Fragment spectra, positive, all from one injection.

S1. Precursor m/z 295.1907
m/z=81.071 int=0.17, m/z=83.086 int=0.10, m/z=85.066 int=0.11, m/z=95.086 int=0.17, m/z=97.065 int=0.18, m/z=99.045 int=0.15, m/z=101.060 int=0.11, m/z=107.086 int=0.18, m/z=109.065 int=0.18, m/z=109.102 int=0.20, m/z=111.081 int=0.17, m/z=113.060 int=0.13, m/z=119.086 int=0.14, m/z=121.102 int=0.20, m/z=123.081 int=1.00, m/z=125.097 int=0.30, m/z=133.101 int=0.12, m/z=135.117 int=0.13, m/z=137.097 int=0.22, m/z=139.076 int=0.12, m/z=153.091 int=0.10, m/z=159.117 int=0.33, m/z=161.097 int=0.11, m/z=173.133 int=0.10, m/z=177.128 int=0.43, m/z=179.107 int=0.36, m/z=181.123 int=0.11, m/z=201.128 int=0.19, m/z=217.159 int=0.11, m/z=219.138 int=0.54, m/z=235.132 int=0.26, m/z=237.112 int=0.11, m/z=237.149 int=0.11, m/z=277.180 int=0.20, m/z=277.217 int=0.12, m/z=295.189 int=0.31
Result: Ion formula C17H27O4+; adduct and structure open. tR 800 s.
Annotated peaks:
81.071 = C6H9+
83.086 = C6H11+
85.066 = C5H9O+
95.086 = C7H11+
97.065 = C6H9O+
99.045 = C5H7O2+
101.060 = C5H9O2+
107.086 = C8H11+
109.065 = C7H9O+
109.102 = C8H13+
111.081 = C7H11O+
113.060 = C6H9O2+
119.086 = C9H11+
121.102 = C9H13+
125.097 = C8H13O+
133.101 = C10H13+
135.117 = C10H15+
137.097 = C9H13O+
139.076 = C8H11O2+
153.091 = C9H13O2+
159.117 = C12H15+
161.097 = C11H13O+
173.133 = C13H17+
177.128 = C12H17O+
179.107 = C11H15O2+
181.123 = C11H17O2+
201.128 = C14H17O+
219.138 = C14H19O2+
237.149 = C14H21O3+

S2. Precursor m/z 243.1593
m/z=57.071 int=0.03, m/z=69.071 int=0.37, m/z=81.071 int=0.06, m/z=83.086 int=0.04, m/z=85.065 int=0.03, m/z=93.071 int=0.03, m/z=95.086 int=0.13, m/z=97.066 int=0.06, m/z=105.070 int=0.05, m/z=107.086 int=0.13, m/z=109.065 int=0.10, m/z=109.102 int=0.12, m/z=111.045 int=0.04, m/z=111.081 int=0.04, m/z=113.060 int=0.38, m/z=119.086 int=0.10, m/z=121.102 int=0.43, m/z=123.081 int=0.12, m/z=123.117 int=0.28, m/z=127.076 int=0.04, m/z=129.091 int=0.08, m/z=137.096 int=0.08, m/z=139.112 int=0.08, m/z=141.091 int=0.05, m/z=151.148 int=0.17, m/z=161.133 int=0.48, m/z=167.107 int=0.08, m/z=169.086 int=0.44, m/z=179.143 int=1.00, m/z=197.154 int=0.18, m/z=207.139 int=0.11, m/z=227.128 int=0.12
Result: Ion formula C13H23O4+; adduct and structure open. tR 801 s.
Annotated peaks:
69.071 = C5H9+
81.071 = C6H9+
83.086 = C6H11+
95.086 = C7H11+
97.066 = C6H9O+
105.070 = C8H9+
107.086 = C8H11+
109.065 = C7H9O+
109.102 = C8H13+
113.060 = C6H9O2+
119.086 = C9H11+
121.102 = C9H13+
123.117 = C9H15+
129.091 = C7H13O2+
137.096 = C9H13O+
139.112 = C9H15O+
141.091 = C8H13O2+
151.148 = C11H19+
161.133 = C12H17+
167.107 = C10H15O2+
169.086 = C9H13O3+
179.143 = C12H19O+
197.154 = C12H21O2+
207.139 = C13H19O2+
227.128 = C12H19O4+

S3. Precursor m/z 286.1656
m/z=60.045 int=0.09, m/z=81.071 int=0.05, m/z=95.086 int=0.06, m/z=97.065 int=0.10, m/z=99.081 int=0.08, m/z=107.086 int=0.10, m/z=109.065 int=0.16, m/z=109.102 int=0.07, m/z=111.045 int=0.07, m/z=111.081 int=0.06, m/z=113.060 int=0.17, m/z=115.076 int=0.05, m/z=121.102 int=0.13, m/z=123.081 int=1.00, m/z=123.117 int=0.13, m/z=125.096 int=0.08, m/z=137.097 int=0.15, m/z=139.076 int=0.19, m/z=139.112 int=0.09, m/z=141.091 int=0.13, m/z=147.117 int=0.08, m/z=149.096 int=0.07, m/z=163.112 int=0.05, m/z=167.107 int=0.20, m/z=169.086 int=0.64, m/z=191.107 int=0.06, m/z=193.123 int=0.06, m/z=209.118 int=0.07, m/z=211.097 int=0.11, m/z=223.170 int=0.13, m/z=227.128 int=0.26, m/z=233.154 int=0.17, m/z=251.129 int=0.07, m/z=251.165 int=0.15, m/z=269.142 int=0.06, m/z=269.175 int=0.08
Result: Likely formula C14H20O5 ([M+NH4]+, ion C14H24NO5+). tR 801 s.
Annotated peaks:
81.071 = C6H9+
95.086 = C7H11+
97.065 = C6H9O+
99.081 = C6H11O+
107.086 = C8H11+
109.065 = C7H9O+
109.102 = C8H13+
111.045 = C6H7O2+
111.081 = C7H11O+
113.060 = C6H9O2+
115.076 = C6H11O2+
121.102 = C9H13+
123.117 = C9H15+
125.096 = C8H13O+
137.097 = C9H13O+
139.076 = C8H11O2+
139.112 = C9H15O+
141.091 = C8H13O2+
147.117 = C11H15+
149.096 = C10H13O+
163.112 = C11H15O+
167.107 = C10H15O2+
169.086 = C9H13O3+
191.107 = C12H15O2+
193.123 = C12H17O2+
209.118 = C12H17O3+
211.097 = C11H15O4+
227.128 = C12H19O4+
251.129 = C14H19O4+

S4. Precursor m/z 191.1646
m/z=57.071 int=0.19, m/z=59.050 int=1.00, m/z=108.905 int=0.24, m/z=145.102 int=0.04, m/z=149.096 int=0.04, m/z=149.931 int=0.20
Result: Likely formula C10H22O3 ([M+H]+, ion C10H23O3+). Class: Organooxygen compounds. tR 804 s.
Ranked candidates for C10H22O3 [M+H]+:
1-(1-butoxypropan-2-yloxy)propan-2-ol, CCCCOCC(C)OCC(C)O: 19%
2-(2-butoxypropoxy)propan-1-ol, CCCCOC(C)COC(C)CO: 3%
other: 78%
Annotated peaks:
57.071 = C4H9+
59.050 = C3H7O+

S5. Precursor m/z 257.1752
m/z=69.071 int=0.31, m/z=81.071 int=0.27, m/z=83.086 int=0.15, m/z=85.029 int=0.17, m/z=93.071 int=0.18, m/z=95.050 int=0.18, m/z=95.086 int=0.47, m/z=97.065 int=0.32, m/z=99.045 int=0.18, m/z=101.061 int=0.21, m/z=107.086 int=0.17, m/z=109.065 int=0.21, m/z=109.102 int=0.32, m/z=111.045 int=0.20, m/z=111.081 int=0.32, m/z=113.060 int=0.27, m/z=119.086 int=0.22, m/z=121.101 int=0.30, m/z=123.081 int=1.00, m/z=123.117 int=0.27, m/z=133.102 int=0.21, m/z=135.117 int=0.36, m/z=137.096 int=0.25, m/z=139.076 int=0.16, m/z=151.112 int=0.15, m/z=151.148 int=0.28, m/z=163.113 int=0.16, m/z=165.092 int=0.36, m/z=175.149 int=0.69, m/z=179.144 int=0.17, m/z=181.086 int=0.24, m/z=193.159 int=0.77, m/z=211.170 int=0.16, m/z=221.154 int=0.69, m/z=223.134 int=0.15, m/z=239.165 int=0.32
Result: Ion formula C14H25O4+; adduct and structure open. tR 805 s.
Annotated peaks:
69.071 = C5H9+
81.071 = C6H9+
83.086 = C6H11+
85.029 = C4H5O2+
93.071 = C7H9+
95.050 = C6H7O+
95.086 = C7H11+
97.065 = C6H9O+
99.045 = C5H7O2+
101.061 = C5H9O2+
107.086 = C8H11+
109.065 = C7H9O+
109.102 = C8H13+
111.045 = C6H7O2+
111.081 = C7H11O+
113.060 = C6H9O2+
119.086 = C9H11+
121.101 = C9H13+
123.117 = C9H15+
133.102 = C10H13+
135.117 = C10H15+
137.096 = C9H13O+
139.076 = C8H11O2+
151.112 = C10H15O+
151.148 = C11H19+
163.113 = C11H15O+
175.149 = C13H19+
179.144 = C12H19O+
193.159 = C13H21O+
211.170 = C13H23O2+
221.154 = C14H21O2+
223.134 = C13H19O3+
239.165 = C14H23O3+

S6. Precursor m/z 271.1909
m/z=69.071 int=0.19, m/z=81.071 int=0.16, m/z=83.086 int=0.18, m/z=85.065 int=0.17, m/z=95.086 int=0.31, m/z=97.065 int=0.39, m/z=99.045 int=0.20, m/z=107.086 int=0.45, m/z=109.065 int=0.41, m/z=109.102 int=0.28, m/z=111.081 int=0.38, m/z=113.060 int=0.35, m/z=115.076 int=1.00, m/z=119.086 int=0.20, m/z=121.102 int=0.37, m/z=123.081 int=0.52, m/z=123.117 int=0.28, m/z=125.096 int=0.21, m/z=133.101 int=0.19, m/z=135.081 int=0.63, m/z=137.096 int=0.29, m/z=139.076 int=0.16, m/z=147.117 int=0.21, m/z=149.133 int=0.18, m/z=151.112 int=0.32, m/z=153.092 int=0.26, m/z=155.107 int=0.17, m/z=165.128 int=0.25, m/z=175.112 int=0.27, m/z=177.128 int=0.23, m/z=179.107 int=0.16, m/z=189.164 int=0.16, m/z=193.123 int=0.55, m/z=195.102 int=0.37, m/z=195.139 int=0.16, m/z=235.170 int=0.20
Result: Likely formula C15H26O4 ([M+H]+, ion C15H27O4+). tR 805 s.
Annotated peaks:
69.071 = C5H9+
81.071 = C6H9+
83.086 = C6H11+
85.065 = C5H9O+
95.086 = C7H11+
97.065 = C6H9O+
99.045 = C5H7O2+
107.086 = C8H11+
109.065 = C7H9O+
109.102 = C8H13+
111.081 = C7H11O+
113.060 = C6H9O2+
115.076 = C6H11O2+
119.086 = C9H11+
121.102 = C9H13+
123.117 = C9H15+
125.096 = C8H13O+
133.101 = C10H13+
135.081 = C9H11O+
137.096 = C9H13O+
139.076 = C8H11O2+
147.117 = C11H15+
149.133 = C11H17+
151.112 = C10H15O+
153.092 = C9H13O2+
155.107 = C9H15O2+
165.128 = C11H17O+
175.112 = C12H15O+
177.128 = C12H17O+
189.164 = C14H21+
193.123 = C12H17O2+
195.139 = C12H19O2+
235.170 = C15H23O2+

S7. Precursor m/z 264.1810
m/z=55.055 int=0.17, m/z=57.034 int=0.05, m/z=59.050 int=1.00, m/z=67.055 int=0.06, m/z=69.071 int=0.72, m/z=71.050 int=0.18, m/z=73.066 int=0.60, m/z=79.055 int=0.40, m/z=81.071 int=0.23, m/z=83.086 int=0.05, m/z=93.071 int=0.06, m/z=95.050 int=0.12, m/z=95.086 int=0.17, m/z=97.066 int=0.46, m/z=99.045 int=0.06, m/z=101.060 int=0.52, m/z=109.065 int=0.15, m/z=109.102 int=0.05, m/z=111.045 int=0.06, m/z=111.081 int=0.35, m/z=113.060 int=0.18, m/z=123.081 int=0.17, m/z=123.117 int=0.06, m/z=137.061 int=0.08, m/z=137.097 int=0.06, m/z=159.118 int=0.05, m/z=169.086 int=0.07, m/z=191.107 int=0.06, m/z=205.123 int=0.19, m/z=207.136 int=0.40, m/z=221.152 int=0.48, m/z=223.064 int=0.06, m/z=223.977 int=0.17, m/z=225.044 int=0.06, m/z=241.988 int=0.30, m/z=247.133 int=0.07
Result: Likely formula C12H22O5 ([M+NH4]+, ion C12H26NO5+). tR 805 s.
Annotated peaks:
55.055 = C4H7+
57.034 = C3H5O+
59.050 = C3H7O+
67.055 = C5H7+
69.071 = C5H9+
71.050 = C4H7O+
73.066 = C4H9O+
79.055 = C6H7+
81.071 = C6H9+
83.086 = C6H11+
93.071 = C7H9+
95.050 = C6H7O+
95.086 = C7H11+
97.066 = C6H9O+
99.045 = C5H7O2+
101.060 = C5H9O2+
109.065 = C7H9O+
109.102 = C8H13+
111.045 = C6H7O2+
111.081 = C7H11O+
113.060 = C6H9O2+
123.117 = C9H15+
137.061 = C8H9O2+
137.097 = C9H13O+
169.086 = C9H13O3+

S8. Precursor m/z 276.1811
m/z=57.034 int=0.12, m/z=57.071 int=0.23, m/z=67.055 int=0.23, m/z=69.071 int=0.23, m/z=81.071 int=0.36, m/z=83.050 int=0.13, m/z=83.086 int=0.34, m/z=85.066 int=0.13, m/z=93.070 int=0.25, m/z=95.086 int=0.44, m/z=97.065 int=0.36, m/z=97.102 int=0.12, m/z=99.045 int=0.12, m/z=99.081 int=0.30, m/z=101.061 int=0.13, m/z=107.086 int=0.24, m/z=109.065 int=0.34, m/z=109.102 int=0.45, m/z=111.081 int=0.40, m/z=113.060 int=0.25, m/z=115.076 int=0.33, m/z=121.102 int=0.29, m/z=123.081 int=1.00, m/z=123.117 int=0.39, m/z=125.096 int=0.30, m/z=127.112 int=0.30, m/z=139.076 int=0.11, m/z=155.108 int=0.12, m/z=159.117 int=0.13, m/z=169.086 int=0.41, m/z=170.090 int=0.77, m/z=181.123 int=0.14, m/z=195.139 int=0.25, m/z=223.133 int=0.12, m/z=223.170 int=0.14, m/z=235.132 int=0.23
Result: Likely formula C13H22O5 ([M+NH4]+, ion C13H26NO5+). tR 809 s.
Annotated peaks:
57.034 = C3H5O+
57.071 = C4H9+
67.055 = C5H7+
69.071 = C5H9+
81.071 = C6H9+
83.050 = C5H7O+
83.086 = C6H11+
85.066 = C5H9O+
93.070 = C7H9+
95.086 = C7H11+
97.065 = C6H9O+
97.102 = C7H13+
99.045 = C5H7O2+
99.081 = C6H11O+
101.061 = C5H9O2+
107.086 = C8H11+
109.065 = C7H9O+
109.102 = C8H13+
111.081 = C7H11O+
113.060 = C6H9O2+
115.076 = C6H11O2+
121.102 = C9H13+
123.117 = C9H15+
125.096 = C8H13O+
127.112 = C8H15O+
139.076 = C8H11O2+
155.108 = C9H15O2+
181.123 = C11H17O2+
195.139 = C12H19O2+

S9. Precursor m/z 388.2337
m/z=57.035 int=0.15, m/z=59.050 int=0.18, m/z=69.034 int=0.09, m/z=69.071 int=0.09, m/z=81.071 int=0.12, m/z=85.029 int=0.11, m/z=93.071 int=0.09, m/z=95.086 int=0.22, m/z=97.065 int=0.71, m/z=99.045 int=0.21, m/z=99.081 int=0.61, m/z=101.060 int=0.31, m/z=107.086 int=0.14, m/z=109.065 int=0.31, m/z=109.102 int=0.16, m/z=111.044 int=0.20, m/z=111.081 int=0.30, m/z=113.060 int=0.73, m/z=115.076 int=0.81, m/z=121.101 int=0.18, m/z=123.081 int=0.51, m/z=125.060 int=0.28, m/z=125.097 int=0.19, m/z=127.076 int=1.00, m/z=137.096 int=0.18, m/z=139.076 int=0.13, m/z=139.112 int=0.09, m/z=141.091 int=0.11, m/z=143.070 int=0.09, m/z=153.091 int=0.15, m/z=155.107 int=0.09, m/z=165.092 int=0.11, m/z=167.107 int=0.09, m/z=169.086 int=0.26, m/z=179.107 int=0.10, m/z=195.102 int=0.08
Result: Likely formula C19H30O7 ([M+NH4]+, ion C19H34NO7+). tR 809 s.
Annotated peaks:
57.035 = C3H5O+
59.050 = C3H7O+
69.034 = C4H5O+
69.071 = C5H9+
81.071 = C6H9+
85.029 = C4H5O2+
93.071 = C7H9+
95.086 = C7H11+
97.065 = C6H9O+
99.045 = C5H7O2+
99.081 = C6H11O+
101.060 = C5H9O2+
107.086 = C8H11+
109.065 = C7H9O+
109.102 = C8H13+
111.044 = C6H7O2+
111.081 = C7H11O+
113.060 = C6H9O2+
115.076 = C6H11O2+
121.101 = C9H13+
125.060 = C7H9O2+
125.097 = C8H13O+
127.076 = C7H11O2+
137.096 = C9H13O+
139.076 = C8H11O2+
139.112 = C9H15O+
141.091 = C8H13O2+
143.070 = C7H11O3+
153.091 = C9H13O2+
155.107 = C9H15O2+
165.092 = C10H13O2+
167.107 = C10H15O2+
169.086 = C9H13O3+
179.107 = C11H15O2+
195.102 = C11H15O3+

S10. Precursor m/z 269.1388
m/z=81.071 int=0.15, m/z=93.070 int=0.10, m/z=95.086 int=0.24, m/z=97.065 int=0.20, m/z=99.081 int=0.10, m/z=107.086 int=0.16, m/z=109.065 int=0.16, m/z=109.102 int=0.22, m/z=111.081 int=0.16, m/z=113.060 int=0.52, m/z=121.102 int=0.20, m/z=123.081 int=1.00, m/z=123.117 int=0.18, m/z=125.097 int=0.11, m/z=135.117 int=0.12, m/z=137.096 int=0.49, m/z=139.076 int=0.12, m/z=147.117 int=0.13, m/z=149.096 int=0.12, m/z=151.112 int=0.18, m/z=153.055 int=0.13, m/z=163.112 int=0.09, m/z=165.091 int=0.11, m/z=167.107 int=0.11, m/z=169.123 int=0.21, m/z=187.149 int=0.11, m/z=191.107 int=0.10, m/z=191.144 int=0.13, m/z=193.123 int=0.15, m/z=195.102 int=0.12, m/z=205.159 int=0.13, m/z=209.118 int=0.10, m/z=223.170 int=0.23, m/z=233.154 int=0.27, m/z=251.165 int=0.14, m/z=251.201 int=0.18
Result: Ion formula C14H21O5+; adduct and structure open. tR 810 s.
Annotated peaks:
81.071 = C6H9+
93.070 = C7H9+
95.086 = C7H11+
97.065 = C6H9O+
99.081 = C6H11O+
107.086 = C8H11+
109.065 = C7H9O+
109.102 = C8H13+
111.081 = C7H11O+
113.060 = C6H9O2+
121.102 = C9H13+
123.117 = C9H15+
125.097 = C8H13O+
135.117 = C10H15+
137.096 = C9H13O+
139.076 = C8H11O2+
147.117 = C11H15+
149.096 = C10H13O+
151.112 = C10H15O+
153.055 = C8H9O3+
163.112 = C11H15O+
165.091 = C10H13O2+
167.107 = C10H15O2+
169.123 = C10H17O2+
191.107 = C12H15O2+
191.144 = C13H19O+
193.123 = C12H17O2+
209.118 = C12H17O3+

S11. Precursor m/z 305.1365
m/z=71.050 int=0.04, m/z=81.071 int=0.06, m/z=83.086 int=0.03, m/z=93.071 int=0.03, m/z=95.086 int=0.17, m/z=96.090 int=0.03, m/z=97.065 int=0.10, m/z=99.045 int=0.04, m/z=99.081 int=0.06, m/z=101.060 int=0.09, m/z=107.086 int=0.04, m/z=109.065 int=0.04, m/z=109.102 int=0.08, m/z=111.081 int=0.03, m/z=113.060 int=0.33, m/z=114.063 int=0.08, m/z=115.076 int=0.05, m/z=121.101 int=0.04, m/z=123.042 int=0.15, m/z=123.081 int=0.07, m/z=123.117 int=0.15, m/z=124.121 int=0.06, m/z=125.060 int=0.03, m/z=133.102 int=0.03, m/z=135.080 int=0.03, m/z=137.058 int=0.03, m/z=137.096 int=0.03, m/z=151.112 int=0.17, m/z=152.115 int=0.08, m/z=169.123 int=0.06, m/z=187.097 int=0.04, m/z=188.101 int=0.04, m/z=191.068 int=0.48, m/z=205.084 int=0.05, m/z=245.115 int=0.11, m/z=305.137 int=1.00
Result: Likely formula C15H22O5 ([M+Na]+, ion C15H22NaO5+). tR 811 s.
Annotated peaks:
71.050 = C4H7O+
81.071 = C6H9+
83.086 = C6H11+
93.071 = C7H9+
95.086 = C7H11+
97.065 = C6H9O+
99.045 = C5H7O2+
99.081 = C6H11O+
101.060 = C5H9O2+
107.086 = C8H11+
109.065 = C7H9O+
109.102 = C8H13+
111.081 = C7H11O+
113.060 = C6H9O2+
115.076 = C6H11O2+
121.101 = C9H13+
123.042 = C5H8NaO2+
123.117 = C9H15+
125.060 = C7H9O2+
133.102 = C10H13+
135.080 = C9H11O+
137.058 = C6H10NaO2+
137.096 = C9H13O+
151.112 = C10H15O+
169.123 = C10H17O2+
187.097 = C9H15O4+
191.068 = C9H12NaO3+
205.084 = C10H14NaO3+
245.115 = C13H18NaO3+
305.137 = precursor

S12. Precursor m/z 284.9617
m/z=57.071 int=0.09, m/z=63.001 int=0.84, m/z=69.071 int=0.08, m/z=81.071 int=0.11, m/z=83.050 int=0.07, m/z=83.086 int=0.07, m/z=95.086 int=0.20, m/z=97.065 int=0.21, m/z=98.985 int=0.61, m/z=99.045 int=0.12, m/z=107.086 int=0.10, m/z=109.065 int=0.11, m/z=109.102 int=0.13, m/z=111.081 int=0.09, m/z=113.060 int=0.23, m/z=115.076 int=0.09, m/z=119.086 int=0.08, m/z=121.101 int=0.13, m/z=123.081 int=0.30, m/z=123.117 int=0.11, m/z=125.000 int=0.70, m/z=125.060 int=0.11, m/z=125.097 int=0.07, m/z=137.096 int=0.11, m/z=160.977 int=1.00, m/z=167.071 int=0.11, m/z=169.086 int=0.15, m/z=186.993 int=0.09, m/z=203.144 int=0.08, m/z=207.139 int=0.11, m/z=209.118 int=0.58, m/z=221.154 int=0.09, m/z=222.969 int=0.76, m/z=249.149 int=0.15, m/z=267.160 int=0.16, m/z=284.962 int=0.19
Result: Likely formula C6H12Cl3O4P ([M+H]+, ion C6H13Cl3O4P+). tR 813 s.
Ranked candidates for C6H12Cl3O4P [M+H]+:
Tris(2-chloroethyl) phosphate, O=P(OCCCl)(OCCCl)OCCCl: 23%
other: 77%
Annotated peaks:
57.071 = C4H9+
69.071 = C5H9+
81.071 = C6H9+
83.050 = C5H7O+
83.086 = C6H11+
97.065 = C6H9O+
284.962 = precursor

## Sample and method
Source given for the study: C57BL/6
Mass spectrometer: Q-Exactive
Study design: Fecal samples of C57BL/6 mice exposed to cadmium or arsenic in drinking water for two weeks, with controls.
Method: nanoLC Q-Exactive positive DDA
Data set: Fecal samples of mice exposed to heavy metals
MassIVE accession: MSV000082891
